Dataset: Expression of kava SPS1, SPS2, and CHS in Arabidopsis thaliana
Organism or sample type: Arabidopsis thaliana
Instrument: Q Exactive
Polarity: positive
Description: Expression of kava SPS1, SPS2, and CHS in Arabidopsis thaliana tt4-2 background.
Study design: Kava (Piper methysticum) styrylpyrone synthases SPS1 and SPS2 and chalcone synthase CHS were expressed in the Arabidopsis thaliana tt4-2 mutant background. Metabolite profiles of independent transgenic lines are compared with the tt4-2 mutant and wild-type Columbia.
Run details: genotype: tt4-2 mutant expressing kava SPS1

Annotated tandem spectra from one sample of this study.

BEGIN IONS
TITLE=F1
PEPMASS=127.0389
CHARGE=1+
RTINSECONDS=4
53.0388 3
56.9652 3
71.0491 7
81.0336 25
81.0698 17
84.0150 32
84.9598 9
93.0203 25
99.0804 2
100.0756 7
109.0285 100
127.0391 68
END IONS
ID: Composition C6H7O3+; not identified further.
Annotated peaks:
  127.0391: precursor
  109.0285: C6H5O2+ (loss of H2O)
  81.0336: C5H5O+ (loss of CH2O2)
  71.0491: C4H7O+ (loss of C2O2)

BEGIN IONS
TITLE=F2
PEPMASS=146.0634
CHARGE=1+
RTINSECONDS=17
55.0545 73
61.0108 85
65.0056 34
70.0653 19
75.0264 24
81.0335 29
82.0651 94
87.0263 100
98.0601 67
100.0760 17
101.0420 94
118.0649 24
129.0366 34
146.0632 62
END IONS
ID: Composition C6H12NOS+; not identified further.
Annotated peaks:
  146.0632: precursor
  129.0366: C6H9OS+ (loss of NH3)
  101.0420: C5H9S+ (loss of CH3NO)
  100.0760: C5H10NO+ (loss of CH2S)
  98.0601: C5H8NO+ (loss of CH4S)
  87.0263: C4H7S+ (loss of C2H5NO)
  82.0651: C5H8N+ (loss of CH4OS)
  81.0335: C5H5O+ (loss of CH7NS)
  75.0264: C3H7S+ (loss of C3H5NO)
  70.0653: C4H8N+ (loss of C2H4OS)
  65.0056: CH5OS+ (loss of C5H7N)
  61.0108: C2H5S+ (loss of C4H7NO)
  55.0545: C4H7+ (loss of C2H5NOS)

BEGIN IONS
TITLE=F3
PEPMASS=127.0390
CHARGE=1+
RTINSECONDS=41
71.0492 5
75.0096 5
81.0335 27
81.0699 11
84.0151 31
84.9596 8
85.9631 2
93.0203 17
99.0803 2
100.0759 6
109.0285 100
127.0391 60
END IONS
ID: Composition C6H7O3+; not identified further.
Annotated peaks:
  127.0391: precursor
  109.0285: C6H5O2+ (loss of H2O)
  81.0335: C5H5O+ (loss of CH2O2)
  71.0492: C4H7O+ (loss of C2O2)

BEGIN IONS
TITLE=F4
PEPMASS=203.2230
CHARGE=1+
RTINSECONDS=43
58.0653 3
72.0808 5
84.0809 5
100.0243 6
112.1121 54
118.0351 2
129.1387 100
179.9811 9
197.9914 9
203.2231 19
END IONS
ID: [M+H]+ of Spermine (C10H26N4); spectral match. NCCCNCCCCNCCCN.
Annotated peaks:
  203.2231: precursor
  129.1387: C7H17N2+ (loss of C3H10N2)
  84.0809: C5H10N+
  72.0808: C4H10N+
  58.0653: C3H8N+

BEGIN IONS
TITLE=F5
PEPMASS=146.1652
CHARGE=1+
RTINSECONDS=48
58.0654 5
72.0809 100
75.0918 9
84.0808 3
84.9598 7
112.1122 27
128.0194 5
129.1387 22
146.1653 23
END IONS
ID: C7H19N3, seen as [M+H]+. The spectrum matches spermidine, NCCCCNCCCN (MSI level 2).
Annotated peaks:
  146.1653: precursor
  129.1387: C7H17N2+ (loss of NH3)
  75.0918: C3H11N2+ (loss of C4H9N)
  72.0809: C4H10N+ (loss of C3H10N2)
  58.0654: C3H8N+ (loss of C4H12N2)

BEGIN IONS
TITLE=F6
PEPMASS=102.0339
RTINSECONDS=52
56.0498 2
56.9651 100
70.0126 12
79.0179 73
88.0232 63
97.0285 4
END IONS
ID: No annotation.

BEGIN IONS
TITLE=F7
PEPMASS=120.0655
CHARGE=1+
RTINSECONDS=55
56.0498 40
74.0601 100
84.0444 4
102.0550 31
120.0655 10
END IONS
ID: Likely formula C4H9NO3 ([M+H]+, ion C4H10NO3+).
Ranked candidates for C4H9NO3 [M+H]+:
  threonine, CC(O)C(N)C(=O)O: 0.16
  none of these: 0.84
Annotated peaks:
  120.0655: precursor
  102.0550: C4H8NO2+ (loss of H2O)
  84.0444: C4H6NO+ (loss of 2 H2O)
  74.0601: C3H8NO+ (loss of CH2O2)
  56.0498: C3H6N+ (loss of CH2O2 + H2O)

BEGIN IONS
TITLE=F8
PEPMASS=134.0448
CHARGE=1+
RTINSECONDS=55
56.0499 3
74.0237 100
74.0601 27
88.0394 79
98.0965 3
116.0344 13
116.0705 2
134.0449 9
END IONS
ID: Aspartic acid, NC(CC(=O)O)C(=O)O; C4H7NO4, [M+H]+. No standard was run.
Ranked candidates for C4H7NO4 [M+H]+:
  Aspartic acid, NC(CC(=O)O)C(=O)O: 0.95
  none of these: 0.05
Annotated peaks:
  134.0449: precursor
  116.0344: C4H6NO3+ (loss of H2O)
  88.0394: C3H6NO2+ (loss of CH2O2)
  74.0237: C2H4NO2+ (loss of C2H4O2)

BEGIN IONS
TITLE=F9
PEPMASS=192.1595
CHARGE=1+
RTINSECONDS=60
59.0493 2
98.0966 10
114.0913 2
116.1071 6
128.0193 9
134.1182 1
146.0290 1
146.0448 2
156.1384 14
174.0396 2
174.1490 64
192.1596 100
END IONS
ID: Triisopropanolamine, C9H21NO3, [M+H]+, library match (level 2). SMILES CC(O)CN(CC(C)O)CC(C)O No standard was run, so an isomer is possible.
Annotated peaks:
  192.1596: precursor
  174.1490: C9H20NO2+ (loss of H2O)
  156.1384: C9H18NO+ (loss of 2 H2O)
  116.1071: C6H14NO+ (loss of C3H8O2)
  114.0913: C6H12NO+ (loss of C3H10O2)
  98.0966: C6H12N+ (loss of C3H10O3)
  59.0493: C3H7O+

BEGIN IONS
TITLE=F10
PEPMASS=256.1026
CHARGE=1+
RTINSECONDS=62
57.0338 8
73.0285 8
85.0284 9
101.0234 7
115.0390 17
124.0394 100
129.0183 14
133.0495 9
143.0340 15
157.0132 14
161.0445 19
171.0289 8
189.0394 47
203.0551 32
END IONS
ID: Composition C8H18NO8+; not identified further.
Annotated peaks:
  203.0551: C8H11O6+ (loss of 2 H2O + NH3)
  189.0394: C7H9O6+ (loss of CH9NO2)
  171.0289: C7H7O5+ (loss of CH11NO3)
  161.0445: C6H9O5+ (loss of C2H9NO3)
  157.0132: C6H5O5+ (loss of C2H13NO3)
  143.0340: C6H7O4+
  133.0495: C5H9O4+
  129.0183: C5H5O4+
  115.0390: C5H7O3+
  101.0234: C4H5O3+
  85.0284: C4H5O2+
  73.0285: C3H5O2+
  57.0338: C3H5O+

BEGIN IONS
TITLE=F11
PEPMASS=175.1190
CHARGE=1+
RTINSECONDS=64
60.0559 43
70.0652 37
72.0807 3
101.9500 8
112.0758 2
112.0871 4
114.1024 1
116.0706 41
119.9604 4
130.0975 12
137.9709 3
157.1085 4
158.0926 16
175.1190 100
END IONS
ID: [M+H]+ of Arginine (C6H14N4O2); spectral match. N=C(N)NCCCC(N)C(=O)O.
Annotated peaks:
  175.1190: precursor
  158.0926: C6H12N3O2+ (loss of NH3)
  157.1085: C6H13N4O+ (loss of H2O)
  130.0975: C5H12N3O+ (loss of CH3NO)
  116.0706: C5H10NO2+ (loss of CH5N3)
  114.1024: C5H12N3+ (loss of CH3NO2)
  112.0871: C5H10N3+ (loss of CH5NO2)
  72.0807: C4H10N+
  70.0652: C4H8N+

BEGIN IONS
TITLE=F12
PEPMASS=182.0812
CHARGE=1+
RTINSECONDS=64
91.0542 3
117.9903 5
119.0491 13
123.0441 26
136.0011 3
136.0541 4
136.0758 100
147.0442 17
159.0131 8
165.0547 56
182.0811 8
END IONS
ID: [M+H]+, C9H11NO3, NC(Cc1ccc(O)cc1)C(=O)O, Tyrosine [level 2].
Annotated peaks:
  182.0811: precursor
  165.0547: C9H9O3+ (loss of NH3)
  147.0442: C9H7O2+ (loss of H2O + NH3)
  136.0758: C8H10NO+ (loss of CH2O2)
  123.0441: C7H7O2+ (loss of C2H5NO)
  119.0491: C8H7O+ (loss of CH5NO2)
  91.0542: C7H7+ (loss of C2H5NO3)

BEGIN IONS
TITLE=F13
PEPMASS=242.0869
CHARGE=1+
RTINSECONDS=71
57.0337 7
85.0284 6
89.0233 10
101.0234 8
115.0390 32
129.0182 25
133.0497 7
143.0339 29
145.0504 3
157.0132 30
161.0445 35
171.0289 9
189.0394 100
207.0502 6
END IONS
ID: Likely formula C7H12O8 ([M+NH4]+, ion C7H16NO8+).
Ranked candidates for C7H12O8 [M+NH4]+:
  2,3,5-trihydroxy-4-methoxyhexanedioic acid, COC(C(O)C(=O)O)C(O)C(O)C(=O)O: 0.07
  3,4,5,6-tetrahydroxy-4-methoxyoxane-2-carboxylic acid, COC1(O)C(O)C(O)OC(C(=O)O)C1O: 0.04
  3,4,5,6-tetrahydroxy-3-methoxyoxane-2-carboxylic acid, COC1(O)C(C(=O)O)OC(O)C(O)C1O: 0.04
  2,3,4-trihydroxy-5-methoxyhexanedioic acid, COC(C(=O)O)C(O)C(O)C(O)C(=O)O (in silico): 0.03
  none of these: 0.82
Annotated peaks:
  207.0502: C7H11O7+ (loss of H2O + NH3)
  189.0394: C7H9O6+ (loss of 2 H2O + NH3)
  171.0289: C7H7O5+ (loss of H9NO3)
  161.0445: C6H9O5+ (loss of CH7NO3)
  157.0132: C6H5O5+ (loss of CH11NO3)
  143.0339: C6H7O4+ (loss of CH9NO4)
  133.0497: C5H9O4+
  129.0182: C5H5O4+
  115.0390: C5H7O3+
  101.0234: C4H5O3+
  89.0233: C3H5O3+
  85.0284: C4H5O2+
  57.0337: C3H5O+

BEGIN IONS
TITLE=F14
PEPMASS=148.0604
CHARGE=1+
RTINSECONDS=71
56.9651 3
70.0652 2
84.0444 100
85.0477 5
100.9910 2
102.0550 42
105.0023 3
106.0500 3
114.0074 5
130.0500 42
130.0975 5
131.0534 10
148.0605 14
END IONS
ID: Neutral formula C5H9NO4 ([M+H]+); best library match glutamic acid, SMILES C(N)(CCC(=O)O)C(=O)O.
Annotated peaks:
  148.0605: precursor
  130.0500: C5H8NO3+ (loss of H2O)
  102.0550: C4H8NO2+ (loss of CH2O2)
  84.0444: C4H6NO+ (loss of CH2O2 + H2O)

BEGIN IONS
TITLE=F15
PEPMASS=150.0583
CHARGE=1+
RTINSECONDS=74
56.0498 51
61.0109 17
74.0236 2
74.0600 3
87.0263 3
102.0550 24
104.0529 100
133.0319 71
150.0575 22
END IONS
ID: Putatively Methionine (C5H11NO2S, [M+H]+): CSCCC(N)C(=O)O.
Annotated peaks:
  150.0575: precursor
  133.0319: C5H9O2S+ (loss of NH3)
  104.0529: C4H10NS+ (loss of CH2O2)
  102.0550: C4H8NO2+ (loss of CH4S)
  87.0263: C4H7S+ (loss of CH5NO2)
  74.0600: C3H8NO+ (loss of C2H4OS)
  74.0236: C2H4NO2+ (loss of C3H8S)
  61.0109: C2H5S+ (loss of C3H7NO2)
  56.0498: C3H6N+ (loss of C2H6O2S)

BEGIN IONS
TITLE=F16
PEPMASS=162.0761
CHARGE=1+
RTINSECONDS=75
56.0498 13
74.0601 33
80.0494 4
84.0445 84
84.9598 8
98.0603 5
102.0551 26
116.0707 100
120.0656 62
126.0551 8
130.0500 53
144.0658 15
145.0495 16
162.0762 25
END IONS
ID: Likely formula C6H11NO4 ([M+H]+, ion C6H12NO4+).
Ranked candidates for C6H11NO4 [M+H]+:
  Glutamic acid gamma methyl ester, COC(=O)CCC(N)C(=O)O: 0.07
  N-acetyl-threonine, CC(=O)NC(C(=O)O)C(C)O: 0.05
  O-acetyl-threonine, CC(=O)OC(C)C(N)C(=O)O: 0.05
  none of these: 0.83
Annotated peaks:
  162.0762: precursor
  145.0495: C6H9O4+ (loss of NH3)
  144.0658: C6H10NO3+ (loss of H2O)
  130.0500: C5H8NO3+ (loss of CH4O)
  126.0551: C6H8NO2+ (loss of 2 H2O)
  120.0656: C4H10NO3+ (loss of C2H2O)
  116.0707: C5H10NO2+ (loss of CH2O2)
  102.0551: C4H8NO2+ (loss of C2H4O2)
  98.0603: C5H8NO+ (loss of CH2O2 + H2O)
  84.0445: C4H6NO+ (loss of C2H6O3)
  74.0601: C3H8NO+ (loss of C3H4O3)
  56.0498: C3H6N+

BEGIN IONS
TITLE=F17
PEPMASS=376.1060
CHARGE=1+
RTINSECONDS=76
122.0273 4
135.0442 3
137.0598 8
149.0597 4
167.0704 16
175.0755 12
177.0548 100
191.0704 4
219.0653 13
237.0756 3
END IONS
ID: Level 4: C15H22NO8S+.
Annotated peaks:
  219.0653: C12H11O4+
  191.0704: C11H11O3+
  177.0548: C10H9O3+
  175.0755: C11H11O2+
  167.0704: C9H11O3+
  149.0597: C9H9O2+
  137.0598: C8H9O2+

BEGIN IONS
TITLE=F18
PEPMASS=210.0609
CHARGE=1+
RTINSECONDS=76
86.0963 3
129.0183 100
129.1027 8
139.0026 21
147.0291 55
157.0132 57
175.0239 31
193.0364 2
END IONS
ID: Putatively Citric acid (C6H8O7, [M+NH4]+): OC(CC(=O)O)(CC(=O)O)C(=O)O.
Annotated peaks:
  175.0239: C6H7O6+ (loss of H2O + NH3)
  157.0132: C6H5O5+ (loss of 2 H2O + NH3)
  147.0291: C5H7O5+ (loss of CH5NO2)
  129.0183: C5H5O4+ (loss of CH7NO3)

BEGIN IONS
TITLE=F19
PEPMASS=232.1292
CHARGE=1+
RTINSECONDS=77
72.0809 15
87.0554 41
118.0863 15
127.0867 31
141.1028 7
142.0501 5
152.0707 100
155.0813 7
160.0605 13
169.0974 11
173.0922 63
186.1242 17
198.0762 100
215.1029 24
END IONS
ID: Likely formula C9H17N3O4 ([M+H]+, ion C9H18N3O4+).
Ranked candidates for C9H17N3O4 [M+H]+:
  Asn-Val, CC(C)C(NC(=O)C(N)CC(N)=O)C(=O)O: 0.32
  none of these: 0.68
Annotated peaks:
  215.1029: C9H15N2O4+ (loss of NH3)
  186.1242: C8H16N3O2+ (loss of CH2O2)
  173.0922: C7H13N2O3+ (loss of C2H5NO)
  169.0974: C8H13N2O2+ (loss of CH5NO2)
  160.0605: C6H10NO4+ (loss of C3H8N2)
  155.0813: C7H11N2O2+ (loss of C2H7NO2)
  152.0707: C8H10NO2+ (loss of CH8N2O2)
  142.0501: C6H8NO3+ (loss of C3H10N2O)
  141.1028: C7H13N2O+ (loss of C2H5NO3)
  127.0867: C6H11N2O+
  118.0863: C5H12NO2+
  87.0554: C3H7N2O+
  72.0809: C4H10N+

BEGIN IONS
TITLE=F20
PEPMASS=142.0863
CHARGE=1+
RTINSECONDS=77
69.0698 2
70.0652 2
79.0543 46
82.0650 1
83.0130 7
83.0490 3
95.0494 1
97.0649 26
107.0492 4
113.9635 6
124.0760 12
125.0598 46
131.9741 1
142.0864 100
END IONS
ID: Composition C7H12NO2+; not identified further.
Annotated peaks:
  142.0864: precursor
  125.0598: C7H9O2+ (loss of NH3)
  124.0760: C7H10NO+ (loss of H2O)
  107.0492: C7H7O+ (loss of H2O + NH3)
  97.0649: C6H9O+ (loss of CH3NO)
  83.0490: C5H7O+ (loss of C2H5NO)
  83.0130: C4H3O2+ (loss of C3H9N)
  79.0543: C6H7+ (loss of CH5NO2)

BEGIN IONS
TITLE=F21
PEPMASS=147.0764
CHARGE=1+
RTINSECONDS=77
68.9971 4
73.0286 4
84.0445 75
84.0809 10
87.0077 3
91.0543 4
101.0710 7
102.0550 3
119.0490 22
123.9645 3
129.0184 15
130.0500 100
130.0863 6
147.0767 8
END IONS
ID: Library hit: Glutamine; C5H10N2O3; [M+H]+; N=C(O)CCC(N)C(=O)O.
Annotated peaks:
  147.0767: precursor
  130.0500: C5H8NO3+ (loss of NH3)
  102.0550: C4H8NO2+ (loss of CH3NO)
  101.0710: C4H9N2O+ (loss of CH2O2)
  84.0445: C4H6NO+ (loss of CH5NO2)

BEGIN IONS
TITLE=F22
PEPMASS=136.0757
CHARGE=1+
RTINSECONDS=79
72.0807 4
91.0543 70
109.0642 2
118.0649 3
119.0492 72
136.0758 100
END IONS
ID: Composition C8H10NO+; not identified further. May be an in-source fragment.
Annotated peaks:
  136.0758: precursor
  119.0492: C8H7O+ (loss of NH3)
  91.0543: C7H7+ (loss of CH3NO)

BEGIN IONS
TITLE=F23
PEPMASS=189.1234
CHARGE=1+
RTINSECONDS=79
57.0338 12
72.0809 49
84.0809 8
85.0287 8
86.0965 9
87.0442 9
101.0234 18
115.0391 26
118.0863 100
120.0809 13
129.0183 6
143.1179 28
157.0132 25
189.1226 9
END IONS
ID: Composition C8H17N2O3+; not identified further. May be an in-source fragment.
Annotated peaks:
  189.1226: precursor
  143.1179: C7H15N2O+ (loss of CH2O2)
  118.0863: C5H12NO2+ (loss of C3H5NO)
  115.0391: C5H7O3+ (loss of C3H10N2)
  101.0234: C4H5O3+ (loss of C4H12N2)
  87.0442: C4H7O2+
  86.0965: C5H12N+
  85.0287: C4H5O2+
  84.0809: C5H10N+
  72.0809: C4H10N+
  57.0338: C3H5O+

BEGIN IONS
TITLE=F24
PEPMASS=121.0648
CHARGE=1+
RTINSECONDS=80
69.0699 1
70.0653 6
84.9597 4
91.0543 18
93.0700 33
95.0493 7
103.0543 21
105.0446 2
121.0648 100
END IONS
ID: Precursor ion composition C8H9O+; no structure assigned.
Annotated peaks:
  121.0648: precursor
  103.0543: C8H7+ (loss of H2O)
  95.0493: C6H7O+ (loss of C2H2)
  93.0700: C7H9+ (loss of CO)
  91.0543: C7H7+ (loss of CH2O)

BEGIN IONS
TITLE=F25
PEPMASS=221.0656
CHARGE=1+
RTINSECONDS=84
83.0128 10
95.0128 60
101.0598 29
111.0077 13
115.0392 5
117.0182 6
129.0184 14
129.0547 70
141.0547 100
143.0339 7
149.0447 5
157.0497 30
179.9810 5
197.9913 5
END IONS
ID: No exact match. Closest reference: Ascorbic acid, O=C1OC(C(O)CO)C(O)=C1O ([M+H]+ 177.0394), shifted by +44.0262 (+C2H4O). 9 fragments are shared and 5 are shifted. Ion C8H13O7+, neutral C8H12O7. The link is tentative.
Annotated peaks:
  157.0497: C7H9O4+ (loss of CH2O2 + H2O)
  141.0547: C7H9O3+ (loss of CH4O4)
  129.0547: C6H9O3+ (loss of C2H4O4)
  129.0184: C5H5O4+ (loss of C3H8O3)
  115.0392: C5H7O3+
  111.0077: C5H3O3+
  101.0598: C5H9O2+
  95.0128: C5H3O2+
  83.0128: C4H3O2+

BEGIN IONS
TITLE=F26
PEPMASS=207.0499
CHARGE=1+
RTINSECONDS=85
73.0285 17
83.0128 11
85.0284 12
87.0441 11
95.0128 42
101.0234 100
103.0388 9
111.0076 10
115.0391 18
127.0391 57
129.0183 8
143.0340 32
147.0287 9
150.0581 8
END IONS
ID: Composition C7H11O7+; not identified further.
Annotated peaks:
  147.0287: C5H7O5+ (loss of C2H4O2)
  143.0340: C6H7O4+ (loss of CH2O2 + H2O)
  129.0183: C5H5O4+ (loss of C2H6O3)
  127.0391: C6H7O3+ (loss of CH4O4)
  115.0391: C5H7O3+ (loss of C2H4O4)
  111.0076: C5H3O3+ (loss of C2H8O4)
  103.0388: C4H7O3+
  101.0234: C4H5O3+
  95.0128: C5H3O2+
  87.0441: C4H7O2+
  85.0284: C4H5O2+
  83.0128: C4H3O2+
  73.0285: C3H5O2+

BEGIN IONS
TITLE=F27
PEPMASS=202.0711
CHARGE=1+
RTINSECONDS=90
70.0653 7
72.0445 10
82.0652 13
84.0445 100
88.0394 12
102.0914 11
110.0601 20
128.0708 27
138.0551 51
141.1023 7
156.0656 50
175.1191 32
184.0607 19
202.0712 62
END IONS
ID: Composition C8H12NO5+; not identified further.
Annotated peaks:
  202.0712: precursor
  184.0607: C8H10NO4+ (loss of H2O)
  156.0656: C7H10NO3+ (loss of CH2O2)
  138.0551: C7H8NO2+ (loss of CH2O2 + H2O)
  128.0708: C6H10NO2+ (loss of C2H2O3)
  110.0601: C6H8NO+ (loss of C2H4O4)
  102.0914: C5H12NO+ (loss of C3O4)
  88.0394: C3H6NO2+
  84.0445: C4H6NO+
  82.0652: C5H8N+
  72.0445: C3H6NO+
  70.0653: C4H8N+

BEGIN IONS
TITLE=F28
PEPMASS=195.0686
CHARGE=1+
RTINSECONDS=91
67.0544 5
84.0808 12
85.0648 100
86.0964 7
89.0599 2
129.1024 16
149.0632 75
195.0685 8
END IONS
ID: Formula only (level 4): C7H14O4S, [M+H]+.
Annotated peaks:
  195.0685: precursor
  149.0632: C6H13O2S+ (loss of CH2O2)
  85.0648: C5H9O+
  67.0544: C5H7+

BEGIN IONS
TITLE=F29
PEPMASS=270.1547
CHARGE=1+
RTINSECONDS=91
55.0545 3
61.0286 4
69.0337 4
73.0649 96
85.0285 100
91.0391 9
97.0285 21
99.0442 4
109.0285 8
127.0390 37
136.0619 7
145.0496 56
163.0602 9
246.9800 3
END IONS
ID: Likely formula C10H20O7 ([M+NH4]+, ion C10H24NO7+).
Ranked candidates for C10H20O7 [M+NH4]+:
  2,3-Butanediol glucoside, CC(O)C(C)OC1OC(CO)C(O)C(O)C1O: 0.08
  2-(3-hydroxybutoxy)-6-(hydroxymethyl)oxane-3,4,5-triol, CC(O)CCOC1OC(CO)C(O)C(O)C1O: 0.05
  none of these: 0.87
Annotated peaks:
  145.0496: C6H9O4+
  127.0390: C6H7O3+
  109.0285: C6H5O2+
  97.0285: C5H5O2+
  91.0391: C3H7O3+
  85.0285: C4H5O2+
  73.0649: C4H9O+
  69.0337: C4H5O+

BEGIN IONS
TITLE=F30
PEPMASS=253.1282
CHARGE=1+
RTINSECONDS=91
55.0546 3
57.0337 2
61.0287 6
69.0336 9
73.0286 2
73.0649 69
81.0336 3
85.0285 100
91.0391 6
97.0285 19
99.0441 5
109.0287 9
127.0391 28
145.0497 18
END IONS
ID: Likely formula C10H20O7 ([M+H]+, ion C10H21O7+).
Annotated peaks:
  127.0391: C6H7O3+
  109.0287: C6H5O2+
  99.0441: C5H7O2+
  97.0285: C5H5O2+
  91.0391: C3H7O3+
  85.0285: C4H5O2+
  73.0649: C4H9O+
  69.0336: C4H5O+
  61.0287: C2H5O2+

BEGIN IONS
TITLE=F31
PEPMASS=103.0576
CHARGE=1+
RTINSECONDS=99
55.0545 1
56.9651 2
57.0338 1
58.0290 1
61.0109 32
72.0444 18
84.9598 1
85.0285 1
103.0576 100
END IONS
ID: Composition C5H11S+; not identified further.
Ranked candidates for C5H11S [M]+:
  1-methylthiolan-1-ium, C[S+]1CCCC1: 0.22
  none of these: 0.78
Annotated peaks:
  103.0576: precursor
  61.0109: C2H5S+ (loss of C3H6)

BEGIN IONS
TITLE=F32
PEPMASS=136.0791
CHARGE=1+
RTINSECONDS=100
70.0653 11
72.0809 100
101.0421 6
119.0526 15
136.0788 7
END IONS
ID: Composition C5H14NOS+; not identified further.
Annotated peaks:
  136.0788: precursor
  119.0526: C5H11OS+ (loss of NH3)
  101.0421: C5H9S+ (loss of H2O + NH3)
  72.0809: C4H10N+ (loss of CH4OS)
  70.0653: C4H8N+ (loss of CH6OS)

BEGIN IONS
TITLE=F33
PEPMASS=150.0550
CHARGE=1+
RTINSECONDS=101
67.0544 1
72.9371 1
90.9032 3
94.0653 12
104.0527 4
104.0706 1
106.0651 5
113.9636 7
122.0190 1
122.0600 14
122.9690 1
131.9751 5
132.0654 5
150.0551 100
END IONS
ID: Composition C8H8NO2+; not identified further.
Ranked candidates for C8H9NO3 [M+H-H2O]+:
  Pyridoxal, Cc1ncc(CO)c(C=O)c1O: 0.15
  none of these: 0.85
Annotated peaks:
  150.0551: precursor
  122.0600: C7H8NO+ (loss of CO)
  106.0651: C7H8N+ (loss of CO2)
  94.0653: C6H8N+ (loss of C2O2)
  67.0544: C5H7+ (loss of C3HNO2)
